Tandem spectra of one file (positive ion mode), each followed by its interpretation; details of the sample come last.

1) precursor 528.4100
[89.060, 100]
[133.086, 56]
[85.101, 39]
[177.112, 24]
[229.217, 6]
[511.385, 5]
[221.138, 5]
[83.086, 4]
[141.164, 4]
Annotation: Ion C26H58NO9+, likely [M+NH4]+ of C26H54O9; structure open. Confidence 0.96. RT 10.1 min.
Assigned peaks: m/z 511.385 C26H55O9+; m/z 229.217 C14H29O2+; m/z 221.138 C10H21O5+; m/z 177.112 C8H17O4+; m/z 133.086 C6H13O3+; m/z 89.060 C4H9O2+; m/z 85.101 C6H13+; m/z 83.086 C6H11+
Candidates for C26H54O9 [M+NH4]+, with the chance of each: CCCCCCCCCCOCCOCCOCCOCCOCCOCCOCCOCCO, p=47%; CC(C)CCCCCCCOCCOCCOCCOCCOCCOCCOCCOCCO, p=8%; CCCCCC(CCC)COCCOCCOCCOCCOCCOCCOCCOCCO, p=4%; other, p=41%

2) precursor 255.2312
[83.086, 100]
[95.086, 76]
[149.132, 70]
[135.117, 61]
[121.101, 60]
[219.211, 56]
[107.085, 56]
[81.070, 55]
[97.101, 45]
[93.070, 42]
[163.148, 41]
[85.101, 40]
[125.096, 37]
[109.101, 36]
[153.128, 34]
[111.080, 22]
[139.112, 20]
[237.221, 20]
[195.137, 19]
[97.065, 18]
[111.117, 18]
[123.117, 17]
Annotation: Ion C16H31O2+, likely [M+H]+ of C16H30O2; structure open. Confidence 0.83. RT 10.2 min.
Assigned peaks: m/z 237.221 C16H29O+; m/z 219.211 C16H27+; m/z 153.128 C10H17O+; m/z 139.112 C9H15O+; m/z 135.117 C10H15+; m/z 125.096 C8H13O+; m/z 123.117 C9H15+; m/z 121.101 C9H13+; m/z 111.117 C8H15+; m/z 111.080 C7H11O+; m/z 109.101 C8H13+; m/z 107.085 C8H11+; m/z 97.101 C7H13+; m/z 97.065 C6H9O+; m/z 95.086 C7H11+; m/z 93.070 C7H9+; m/z 85.101 C6H13+; m/z 83.086 C6H11+; m/z 81.070 C6H9+

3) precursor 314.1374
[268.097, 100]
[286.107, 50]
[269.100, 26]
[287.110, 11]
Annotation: [M+H]+ of C18H19NO4: Coumarin 314, CCOC(=O)c1cc2cc3c4c(c2oc1=O)CCCN4CCC3. Likely class: Coumarins and derivatives. Confidence 0.94. RT 9.5 min.
Assigned peaks: m/z 286.107 C16H16NO4+; m/z 268.097 C16H14NO3+
Candidates for C18H19NO4 [M+H]+, with the chance of each: Coumarin 314, CCOC(=O)c1cc2cc3c4c(c2oc1=O)CCCN4CCC3, p=94%; other, p=6%

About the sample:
Instrument: Q Exactive
Run type: blank
Method: positive mode
Dataset: Marine DOM Hawaii K-Bay Survey
Keywords: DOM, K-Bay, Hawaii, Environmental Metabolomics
